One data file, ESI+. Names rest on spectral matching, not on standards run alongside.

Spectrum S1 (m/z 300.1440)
s (over 40%)	246.1124 [C14H16NO3+ loss of 3 H2O]; 282.1336 [C14H20NO5+ loss of H2O]
m (10 to 40%)	112.0760 [C6H10NO+]; 192.1383 [C12H18NO+]; 220.1332 [C13H18NO2+ loss of CH4O4]; 236.1279 [C13H18NO3+ loss of CH2O2 + H2O]; 254.1386 [C13H20NO4+ loss of CH2O2]; 264.1230 [C14H18NO4+ loss of 2 H2O]; 265.1069 [C14H17O5+ loss of H2O + NH3]; 283.1172 [C14H19O6+ loss of NH3]
w (up to 10%)	95.0496; 97.0653 [C6H9O+]; 145.1010; 147.1170; 165.0911; 173.0960 [C12H13O+]; 175.1120 [C12H15O+]; 177.0909 [C11H13O2+]; 191.1066 [C12H15O2+]; 193.0859 [C11H13O3+]; 193.1224 [C12H17O2+]; 201.0549; 201.0913; 201.1273; 203.1067 [C13H15O2+ loss of CH7NO4]; 205.0857 [C12H13O3+ loss of C2H9NO3]; 208.1331 [C12H18NO2+ loss of C2H4O4]; 218.1171 [C13H16NO2+ loss of CH6O4]; 219.1016 [C13H15O3+ loss of CH7NO3]; 219.1372; 229.1220; 237.1120 [C13H17O4+ loss of CH5NO2]; 247.0962 [C14H15O4+ loss of 2 H2O + NH3]; 247.1328; 265.1431; 283.1534
Call: The ion is C14H22NO6+. Observed at 254 s.

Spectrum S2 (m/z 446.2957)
s (over 40%)	89.0602 [C4H9O2+]; 103.0758 [C5H11O2+]; 133.0860 [C6H13O3+]
m (10 to 40%)	87.0446 [C4H7O2+]; 95.0497 [C6H7O+]; 99.0445 [C5H7O2+]; 109.0654 [C7H9O+]; 123.0806 [C8H11O+]; 147.1015 [C7H15O3+]; 173.0965 [C12H13O+]; 177.1127 [C8H17O4+]; 287.1274; 301.1438; 329.1381; 347.1113; 347.1494; 365.1209; 365.1616; 375.1432; 393.1162; 393.1577; 411.1246; 411.1722; 429.2688 [C19H41O10+ loss of NH3]
w (up to 10%)	121.0648 [C8H9O+]; 145.1015 [C11H13+]; 151.0761 [C9H11O2+]; 177.0916 [C11H13O2+]; 231.1013 [C14H15O3+]; 241.1231 [C16H17O2+]; 305.1380; 311.1273; 319.1171; 319.1536; 337.1289; 375.1817
Call: Ion C19H44NO10+, likely [M+NH4]+ of C19H40O10; structure open. Likely class: Organooxygen compounds. Observed at 268 s.
Ranked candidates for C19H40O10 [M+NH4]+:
- nonaethylene glycol monomethyl ether, COCCOCCOCCOCCOCCOCCOCCOCCOCCO 0.25
- none of these 0.75

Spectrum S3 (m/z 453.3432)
s (over 40%)	209.1648 [C12H21N2O+]; 322.2489 [C18H32N3O2+]; 435.3332 [C24H43N4O3+ loss of H2O]; 453.3438 [C24H45N4O4+ (precursor)]
m (10 to 40%)	96.0797; 114.0900; 226.1915 [C12H24N3O+]; 228.1595 [C12H22NO3+]
w (up to 10%)	95.0481; 96.0865; 97.0638; 109.0635; 113.1060; 115.0741; 119.0842; 123.0793; 161.0946; 165.0895; 185.0948; 189.0892; 208.1807 [C12H22N3+]; 213.0891; 227.1754 [C12H23N2O2+]; 320.1860; 321.2648; 325.1418; 339.2747; 340.2592 [C18H34N3O3+]; 348.1793; 353.1362; 371.1489; 389.1636; 417.1584; 418.1517; 418.1948; 435.1649
Call: The ion is C24H45N4O4+. Observed at 265 s.

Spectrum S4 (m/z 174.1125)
s (over 40%)	174.1128 [C8H16NO3+ (precursor)]
m (10 to 40%)	114.0917 [C6H12NO+ loss of C2H4O2]; 156.1018 [C8H14NO2+ loss of H2O]
w (up to 10%)	83.0861 [C6H11+ loss of C2H5NO3]; 86.0970 [C5H12N+ loss of C3H4O3]; 87.0083 [C3H3O3+ loss of C5H13N]; 87.0446 [C4H7O2+ loss of C4H9NO]; 88.1126 [C5H14N+ loss of C3H2O3]; 91.0547 [C7H7+ loss of CH9NO3]; 96.0447 [C5H6NO+ loss of C3H10O2]; 97.0654 [C6H9O+ loss of C2H7NO2]; 100.1132 [C6H14N+ loss of C2H2O3]; 104.0347 [C3H6NO3+ loss of C5H10]; 114.0551 [C5H8NO2+ loss of C3H8O]; 114.1281; 114.1347; 118.0653; 128.0702 [C6H10NO2+ loss of C2H6O]; 128.1072 [C7H14NO+ loss of CH2O2]; 131.0852; 132.0810; 132.0907; 132.1022 [C6H14NO2+ loss of C2H2O]; 146.0597; 146.0966; 156.1383
Call: Ion C8H16NO3+, likely [M+H]+ of C8H15NO3; structure open. Observed at 264 s.
Ranked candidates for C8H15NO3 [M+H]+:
- 3-(2-methylbutylamino)-3-oxopropanoic acid, CCC(C)CNC(=O)CC(=O)O 0.07
- 3-(3-methylbutylamino)-3-oxopropanoic acid, CC(C)CCNC(=O)CC(=O)O 0.05
- none of these 0.88

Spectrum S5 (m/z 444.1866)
s (over 40%)	299.1281 [C18H19O4+]; 317.1385 [C18H21O5+]; 327.1226 [C19H19O5+]; 345.1331 [C19H21O6+ loss of CH9NO4]; 363.1438 [C19H23O7+ loss of CH7NO3]; 373.1272; 391.1382 [C20H23O8+ loss of 2 H2O + NH3]; 409.1492 [C20H25O9+ loss of H2O + NH3]
m (10 to 40%)	83.0499 [C5H7O+]; 89.0603 [C4H9O2+]; 95.0496 [C6H7O+]; 99.0444 [C5H7O2+]; 103.0393 [C4H7O3+]; 109.0652 [C7H9O+]; 123.0804 [C8H11O+]; 133.0860 [C6H13O3+]; 161.0960 [C11H13O+]; 215.1071 [C14H15O2+]; 217.1222 [C14H17O2+]; 229.1232 [C15H17O2+]; 245.1169 [C15H17O3+]; 257.1164; 271.1328 [C17H19O3+]; 285.1131 [C17H17O4+]; 301.1431 [C18H21O4+]; 303.1229 [C17H19O5+]; 331.1175 [C18H19O6+]; 335.1490 [C18H23O6+]; 345.1702; 349.1282 [C18H21O7+ loss of C2H9NO3]; 363.1055; 373.1660; 381.1560 [C19H25O8+ loss of CH5NO2]; 386.0935; 391.1776; 427.1631
Call: Ion C20H30NO10+, likely [M+NH4]+ of C20H26O10; structure open. Observed at 261 s.

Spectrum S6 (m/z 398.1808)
s (over 40%)	299.1284 [C18H19O4+ loss of CH9NO4]; 317.1389 [C18H21O5+ loss of CH7NO3]; 345.1339 [C19H21O6+ loss of 2 H2O + NH3]; 363.1444 [C19H23O7+ loss of H2O + NH3]; 381.1559 [C19H25O8+ loss of NH3]
m (10 to 40%)	99.0445 [C5H7O2+]; 109.0653 [C7H9O+]; 143.0705 [C7H11O3+]; 157.1008 [C12H13+]; 173.0958 [C12H13O+]; 201.0905 [C13H13O2+]; 215.1064 [C14H15O2+]; 229.1222 [C15H17O2+]; 243.1382 [C16H19O2+]; 253.1223 [C17H17O2+]; 255.1376 [C17H19O2+]; 257.1170 [C16H17O3+]; 271.1333 [C17H19O3+]; 281.1176 [C18H17O3+]; 285.1133 [C17H17O4+]; 289.1441 [C17H21O4+]; 299.1646; 301.1439 [C18H21O4+ loss of CH7NO4]; 303.1232 [C17H19O5+ loss of C2H9NO3]; 317.1024 [C17H17O6+ loss of C2H11NO2]; 327.1233 [C19H19O5+ loss of H9NO3]; 327.1600; 335.1127 [C17H19O7+ loss of C2H9NO]; 335.1497 [C18H23O6+ loss of CH5NO2]; 345.0969; 345.1709; 363.1061; 363.1808; 380.1771; 381.1161; 398.1832 [C19H28NO8+ (precursor)]
Call: Ion C19H28NO8+, likely [M+NH4]+ of C19H24O8; structure open. Observed at 265 s.

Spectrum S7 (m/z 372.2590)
s (over 40%)	89.0602 [C4H9O2+]; 133.0860 [C6H13O3+]
m (10 to 40%)	103.0758 [C5H11O2+]; 177.1123 [C8H17O4+]; 239.1488 [C10H23O6+]; 245.1175; 273.1117; 291.1220; 297.1908 [C13H29O7+ loss of C3H9NO]; 309.1324; 319.1166; 319.1532; 337.1270; 355.1376; 355.2316
w (up to 10%)	87.0446 [C4H7O2+]; 147.1015 [C7H15O3+]; 151.0964 [C6H15O4+]; 191.1275 [C9H19O4+]; 195.1225 [C8H19O5+]; 199.1116 [C14H15O+]; 203.1067 [C13H15O2+]; 217.1213; 227.1069; 229.1215; 231.1015; 249.1120; 255.1016; 255.1378; 263.1274; 273.1475; 277.1063; 291.1577; 301.1064; 301.1426; 337.1643
Call: Ion C16H38NO8+, likely [M+NH4]+ of C16H34O8; structure open. Likely class: Organooxygen compounds. Observed at 253 s.

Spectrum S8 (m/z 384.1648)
s (over 40%)	285.1119 [C17H17O4+ loss of CH9NO4]; 303.1227 [C17H19O5+ loss of CH7NO3]; 321.1332 [C17H21O6+ loss of CH5NO2]; 326.1267; 331.1173 [C18H19O6+ loss of 2 H2O + NH3]; 331.1539; 349.1279 [C18H21O7+ loss of H2O + NH3]; 349.1651; 367.1387 [C18H23O8+ loss of NH3]
m (10 to 40%)	99.0445 [C5H7O2+]; 101.0600 [C5H9O2+]; 103.0394 [C4H7O3+]; 171.1167 [C13H15+]; 199.1116 [C14H15O+]; 211.1121 [C15H15O+]; 215.1067 [C14H15O2+]; 229.1218 [C15H17O2+]; 234.0972 [C9H16NO6+]; 239.1068 [C16H15O2+]; 241.1220 [C16H17O2+]; 243.1019 [C15H15O3+]; 245.1174 [C15H17O3+]; 257.1171 [C16H17O3+]; 259.1333 [C16H19O3+]; 261.1126 [C15H17O4+]; 271.0968 [C16H15O4+]; 275.1275 [C16H19O4+]; 285.1479; 289.1071 [C16H17O5+ loss of C2H9NO3]; 303.1587; 308.1153; 313.1062; 313.1435; 366.1560 [C18H24NO7+ loss of H2O]; 367.1763; 384.1660 [C18H26NO8+ (precursor)]
Call: The ion is C18H26NO8+. Observed at 254 s.

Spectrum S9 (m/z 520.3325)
s (over 40%)	89.0602 [C4H9O2+ from *CCOCCO]; 133.0860 [C6H13O3+ from *CCOCCOCCO]
m (10 to 40%)	177.1121 [C8H17O4+ from *CCOCCOCCOCCO]
w (up to 10%)	87.0446 [C4H7O2+]; 107.0707; 117.0911; 131.0703 [C6H11O3+]; 175.0967 [C8H15O4+]; 221.1383 [C10H21O5+ from *CCOCCOCCOCCOCCO]; 283.1752; 459.2794; 503.3059 [C22H47O12+ loss of NH3]
Call: Putatively undecaethylene glycol (C22H46O12, [M+NH4]+): OCCOCCOCCOCCOCCOCCOCCOCCOCCOCCOCCO. Observed at 251 s.

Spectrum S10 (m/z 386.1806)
s (over 40%)	87.0446 [C4H7O2+]; 89.0602 [C4H9O2+]; 103.0394 [C4H7O3+]; 351.1437 [C18H23O7+ loss of H2O + NH3]
m (10 to 40%)	133.0860 [C6H13O3+]; 147.0653 [C6H11O4+]; 241.1218 [C16H17O2+]; 245.1172 [C15H17O3+]; 259.1330 [C16H19O3+]; 287.1278 [C17H19O4+ loss of CH9NO4]; 305.1022 [C16H17O6+ loss of C2H11NO2]; 305.1382 [C17H21O5+ loss of CH7NO3]; 315.1225 [C18H19O5+ loss of H9NO3]; 323.1123 [C16H19O7+ loss of C2H9NO]; 323.1489 [C17H23O6+ loss of CH5NO2]; 333.0965; 333.1332 [C18H21O6+ loss of 2 H2O + NH3]; 333.1702; 351.1063; 369.1548 [C18H25O8+ loss of NH3]
w (up to 10%)	99.0445 [C5H7O2+]; 131.0703 [C6H11O3+]; 207.1227 [C9H19O5+]; 217.1215; 227.1067 [C15H15O2+]; 231.1020; 231.1377 [C15H19O2+]; 243.1374 [C16H19O2+]; 259.0973 [C15H15O4+]; 269.1173 [C17H17O3+]; 273.1124 [C16H17O4+]; 277.1425; 291.1231 [C16H19O5+ loss of C2H9NO3]; 315.1590; 369.1162; 369.2114
Call: Ion C18H28NO8+, likely [M+NH4]+ of C18H24O8; structure open. Observed at 260 s.

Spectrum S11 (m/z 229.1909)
s (over 40%)	128.1071 [C7H14NO+]; 145.1335 [C7H17N2O+ loss of C5H8O]
m (10 to 40%)	156.1382 [C9H18NO+ loss of C3H7NO]; 173.1648 [C9H21N2O+ loss of C3H4O]; 229.1908 [C12H25N2O2+ (precursor)]
w (up to 10%)	81.0705; 83.0497; 85.0653 [C5H9O+]; 86.0605; 93.0704; 95.0496; 95.0859; 97.0652; 99.0444; 105.0701; 107.0859; 109.0650; 109.1014; 111.0443; 113.0600; 119.0857; 121.1014; 123.0806; 125.0598 [C7H9O2+]; 127.1230; 133.1011; 137.0961; 141.0910; 151.0754; 153.0545; 165.0909; 169.0859; 183.1014; 193.0858; 193.1226; 211.0961
Call: Ion C12H25N2O2+, likely [M+H]+ of C12H24N2O2; structure open. Observed at 257 s.

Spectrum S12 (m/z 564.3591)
s (over 40%)	89.0603 [C4H9O2+ from *CCOCCO]; 133.0860 [C6H13O3+ from *CCOCCOCCO]
m (10 to 40%)	87.0446 [C4H7O2+]; 177.1122 [C8H17O4+ from *CCOCCOCCOCCO]
w (up to 10%)	107.0706; 117.0912 [C6H13O2+]; 131.0704 [C6H11O3+]; 175.0965 [C8H15O4+]; 221.1381 [C10H21O5+ from *CCOCCOCCOCCOCCO]; 283.1753; 547.3331 [C24H51O13+ loss of NH3]
Call: Putatively dodecaethylene glycol (C24H50O13, [M+NH4]+): OCCOCCOCCOCCOCCOCCOCCOCCOCCOCCOCCOCCO. Observed at 262 s.

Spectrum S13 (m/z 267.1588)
s (over 40%)	125.0962 [C8H13O+]; 143.0703 [C7H11O3+]
m (10 to 40%)	97.0652 [C6H9O+]; 107.0495 [C7H7O+]; 123.0807 [C8H11O+]; 125.0599 [C7H9O2+]; 203.1063 [C13H15O2+ loss of C2H8O2]; 231.1375 [C15H19O2+ loss of 2 H2O]; 249.1485 [C15H21O3+ loss of H2O]; 267.1593 [C15H23O4+ (precursor)]
w (up to 10%)	81.0704 [C6H9+]; 99.0445 [C5H7O2+]; 105.0702 [C8H9+]; 107.0858 [C8H11+]; 109.0651 [C7H9O+]; 119.0858 [C9H11+]; 121.1012 [C9H13+]; 131.0856 [C10H11+]; 133.1013 [C10H13+]; 135.0805 [C9H11O+]; 145.1012 [C11H13+]; 147.1169 [C11H15+]; 157.1013 [C12H13+]; 161.0961 [C11H13O+]; 171.1168 [C13H15+ loss of C2H8O4]; 175.1117 [C12H15O+ loss of C3H8O3]; 179.1064 [C11H15O2+ loss of C4H8O2]; 185.1324 [C14H17+ loss of CH6O4]; 189.0905 [C12H13O2+ loss of C3H10O2]; 189.1273 [C13H17O+ loss of C2H6O3]; 191.1065 [C12H15O2+ loss of C3H8O2]; 203.1429 [C14H19O+ loss of CH2O2 + H2O]; 207.1003; 221.1156; 231.1014; 249.1127
Call: Ion C15H23O4+, likely [M+H]+ of C15H22O4; structure open. Observed at 261 s.

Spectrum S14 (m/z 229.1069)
s (over 40%)	125.0599 [C7H9O2+]; 153.0546 [C8H9O3+ loss of C3H8O2]; 169.0860 [C9H13O3+ loss of C2H4O2]
m (10 to 40%)	79.0548 [C6H7+]; 81.0704 [C6H9+]; 83.0497 [C5H7O+]; 95.0860 [C7H11+]; 97.0652 [C6H9O+]; 100.1125; 107.0859 [C8H11+]; 109.0651 [C7H9O+]; 111.0444 [C6H7O2+]; 113.0600 [C6H9O2+]; 119.0857 [C9H11+]; 121.1014 [C9H13+]; 123.0806 [C8H11O+]; 125.0962 [C8H13O+]; 133.1014 [C10H13+ loss of CH4O5]; 137.0961 [C9H13O+ loss of C2H4O4]; 151.0754 [C9H11O2+ loss of C2H6O3]; 156.1382; 165.0910 [C10H13O2+ loss of CH2O2 + H2O]; 167.1068 [C10H15O2+ loss of CH2O3]; 173.1649; 183.1021 [C10H15O3+ loss of CH2O2]; 193.0857 [C11H13O3+ loss of 2 H2O]; 193.1223; 199.1328; 211.0963 [C11H15O4+ loss of H2O]; 229.1078 [C11H17O5+ (precursor)]
w (up to 10%)	93.0703 [C7H9+]; 95.0496 [C6H7O+]; 99.0445 [C5H7O2+]; 105.0703 [C8H9+]; 109.1015 [C8H13+]; 147.0804 [C10H11O+ loss of CH6O4]
Call: The ion is C11H17O5+. Observed at 253 s.

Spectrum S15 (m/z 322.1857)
s (over 40%)	113.0599 [C6H9O2+]; 153.0546 [C8H9O3+]; 211.0964 [C11H15O4+]; 287.1487 [C14H23O6+ loss of H2O + NH3]
m (10 to 40%)	125.0598 [C7H9O2+]; 169.0858 [C9H13O3+]; 229.1069 [C11H17O5+ loss of C3H11NO2]; 269.1381 [C14H21O5+ loss of 2 H2O + NH3]
w (up to 10%)	79.0548 [C6H7+]; 81.0704 [C6H9+]; 83.0497; 97.0652; 103.0393; 107.0494 [C7H7O+]; 109.0650; 111.0444; 143.0702; 165.0908 [C10H13O2+]; 167.1067; 171.0651; 183.1013; 276.1245; 304.1185; 304.1560
Call: Ion C14H28NO7+, likely [M+NH4]+ of C14H24O7; structure open. Observed at 252 s.

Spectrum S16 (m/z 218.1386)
s (over 40%)	155.1066 [C9H15O2+ loss of CH5NO2]
m (10 to 40%)	95.0860 [C7H11+]; 97.0652 [C6H9O+]; 113.0964 [C7H13O+]; 201.1121 [C10H17O4+ loss of NH3]
w (up to 10%)	115.0756 [C6H11O2+]; 137.0962; 143.0703; 218.1377 [C10H20NO4+ (precursor)]
Call: The ion is C10H20NO4+. Observed at 261 s.

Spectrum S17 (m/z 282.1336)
s (over 40%)	112.0760 [C6H10NO+]; 192.1383 [C12H18NO+ loss of C2H2O4]; 220.1333 [C13H18NO2+ loss of CH2O3]; 236.1280 [C13H18NO3+ loss of CH2O2]; 246.1124 [C14H16NO3+ loss of 2 H2O]; 254.1386 [C13H20NO4+ loss of CO]; 264.1236 [C14H18NO4+ loss of H2O]; 282.1343 [C14H20NO5+ (precursor)]
m (10 to 40%)	87.0445 [C4H7O2+]; 97.0652 [C6H9O+]; 99.0446 [C5H7O2+]; 103.0395 [C4H7O3+]; 115.0757 [C6H11O2+]; 117.0549 [C5H9O3+]; 121.0651 [C8H9O+]; 124.0759 [C7H10NO+]; 131.0704 [C6H11O3+]; 143.1066 [C8H15O2+]; 147.1168 [C11H15+]; 175.1121 [C12H15O+]; 190.1221 [C12H16NO+ loss of C2H4O4]; 208.1332 [C12H18NO2+ loss of C2H2O3]; 218.1170 [C13H16NO2+ loss of CH2O2 + H2O]; 219.1028 [C13H15O3+ loss of CH5NO2]; 222.1117; 247.0963 [C14H15O4+ loss of H2O + NH3]; 247.1314; 247.1540; 264.1595; 265.1076 [C14H17O5+ loss of NH3]; 265.1440
w (up to 10%)	133.1011 [C10H13+]; 201.0909 [C13H13O2+ loss of CH7NO3]; 204.1006; 205.0862 [C12H13O3+ loss of C2H7NO2]; 219.1404
Call: The ion is C14H20NO5+. Observed at 260 s.

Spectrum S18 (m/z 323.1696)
s (over 40%)	155.0702 [C8H11O3+]; 173.0808 [C8H13O4+]; 217.1069 [C10H17O5+]
m (10 to 40%)	111.0443 [C6H7O2+]; 288.1522
w (up to 10%)	81.0704; 83.0497 [C5H7O+]; 83.0860; 85.0654; 89.0602; 101.0601 [C5H9O2+]; 109.0651; 111.0807; 113.0599 [C6H9O2+]; 114.0632; 125.0599; 126.0631; 127.0754; 129.0547 [C6H9O3+]; 147.0651; 153.0545; 154.0580; 169.0858; 170.0894; 187.1111; 199.0962; 211.0955; 212.0997; 230.1102; 259.1335; 261.1329 [C12H21O6+ loss of C2H6O2]; 270.1415; 287.1289; 305.1079; 305.1453
Call: The ion is C14H27O8+. Observed at 251 s.

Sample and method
Source given for the study: environmental samples
MS platform: Q Exactive
Sample: method: C18 reverse phase, Q Exactive; setting: nearshore; material: seawater dissolved organic matter; depth (m): 11; extract: solid phase extraction (PPL), methanol elution
Data set: DOM samples from Aruba 2019
